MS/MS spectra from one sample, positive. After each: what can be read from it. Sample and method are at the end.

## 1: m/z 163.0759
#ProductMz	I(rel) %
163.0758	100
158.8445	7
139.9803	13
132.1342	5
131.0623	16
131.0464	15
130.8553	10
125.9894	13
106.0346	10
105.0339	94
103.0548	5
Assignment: Likely formula C10H10O2 ([M+H]+, ion C10H11O2+). (p = 0.95). Retention time: 4.2 min.
Structure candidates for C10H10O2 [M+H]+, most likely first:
- Benzoylacetone, CC(=O)CC(=O)c1ccccc1 0.39
- Allyl benzoate, C=CCOC(=O)c1ccccc1 0.07
- [6-(2-methoxyethenyl)cyclohexa-2,4-dien-1-ylidene]methanone, COC=CC1C=CC=CC1=C=O 0.03
- none of these 0.51
Peak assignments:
- 103.0548: C8H7+
- 105.0339: C7H5O+
- 163.0758: C10H11O2+ precursor

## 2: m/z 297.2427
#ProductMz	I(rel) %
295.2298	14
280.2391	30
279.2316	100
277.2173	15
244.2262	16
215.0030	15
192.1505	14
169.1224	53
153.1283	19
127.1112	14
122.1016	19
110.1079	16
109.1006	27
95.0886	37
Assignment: Ion formula C18H33O3+; adduct and structure open. (p = 1.00). Retention time: 6.6 min.
Peak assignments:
- 109.1006: C8H13+
- 127.1112: C8H15O+
- 153.1283: C10H17O+
- 169.1224: C10H17O2+
- 192.1505: C13H20O+•
- 279.2316: C18H31O2+

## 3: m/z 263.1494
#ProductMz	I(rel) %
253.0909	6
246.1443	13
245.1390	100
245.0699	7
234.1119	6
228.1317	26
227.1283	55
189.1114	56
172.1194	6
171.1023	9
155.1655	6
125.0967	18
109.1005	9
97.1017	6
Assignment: Likely formula C12H22O6 ([M+H]+, ion C12H23O6+). Class: Hydroxy acids and derivatives. (p = 0.95). Retention time: 3.1 min.
Peak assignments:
- 97.1017: C7H13+
- 109.1005: C8H13+
- 125.0967: C8H13O+
- 171.1023: C9H15O3+
- 189.1114: C9H17O4+
- 227.1283: C12H19O4+
- 245.1390: C12H21O5+

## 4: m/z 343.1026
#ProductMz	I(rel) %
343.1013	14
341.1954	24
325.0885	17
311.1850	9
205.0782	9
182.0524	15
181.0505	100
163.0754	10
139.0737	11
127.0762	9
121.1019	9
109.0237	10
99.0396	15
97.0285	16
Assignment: Ion formula C15H19O9+; adduct and structure open. (p = 0.91). Retention time: 3.0 min.
Peak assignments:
- 97.0285: C5H5O2+
- 121.1019: C9H13+
- 127.0762: C7H11O2+
- 163.0754: C10H11O2+
- 181.0505: C9H9O4+
- 343.1013: C15H19O9+ precursor

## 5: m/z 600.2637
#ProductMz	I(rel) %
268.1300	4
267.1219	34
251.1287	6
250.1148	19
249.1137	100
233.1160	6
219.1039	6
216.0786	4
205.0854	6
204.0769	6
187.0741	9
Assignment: Ion formula C28H42NO13+; adduct and structure open. Class: Lignan glycosides. (p = 1.00). Retention time: 2.8 min.
Peak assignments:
- 205.0854: C12H13O3+
- 249.1137: C17H15NO+•
- 251.1287: C14H19O4+
- 267.1219: C14H19O5+

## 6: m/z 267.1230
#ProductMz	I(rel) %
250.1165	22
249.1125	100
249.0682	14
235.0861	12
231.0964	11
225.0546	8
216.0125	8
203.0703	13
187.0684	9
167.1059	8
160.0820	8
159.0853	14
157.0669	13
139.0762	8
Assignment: Ion formula C14H19O5+; adduct and structure open. (p = 0.92). Retention time: 2.8 min.
Peak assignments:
- 139.0762: C8H11O2+
- 167.1059: C10H15O2+
- 203.0703: C12H11O3+
- 249.1125: C14H17O4+

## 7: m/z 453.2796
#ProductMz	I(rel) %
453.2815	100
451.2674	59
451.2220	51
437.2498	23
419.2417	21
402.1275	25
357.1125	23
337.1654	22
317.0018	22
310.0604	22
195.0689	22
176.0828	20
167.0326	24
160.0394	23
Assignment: Unassigned. Retention time: 3.5 min.

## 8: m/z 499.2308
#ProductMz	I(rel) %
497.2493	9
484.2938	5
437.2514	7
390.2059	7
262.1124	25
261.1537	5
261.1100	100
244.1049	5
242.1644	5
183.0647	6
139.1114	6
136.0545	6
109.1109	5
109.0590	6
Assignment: Ion formula C26H36NaO8+; adduct and structure open. (p = 0.90). Retention time: 4.3 min.
Peak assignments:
- 139.1114: C9H15O+
- 183.0647: C9H11O4+
- 261.1100: C13H18NaO4+

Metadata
Species: Homo sapiens
MS platform: maXis
Method: C18 reverse phase, ESI positive, maXis
Clinical group: healthy
Extract: ethanol-water (1:1)
Material: skin swab
Dataset: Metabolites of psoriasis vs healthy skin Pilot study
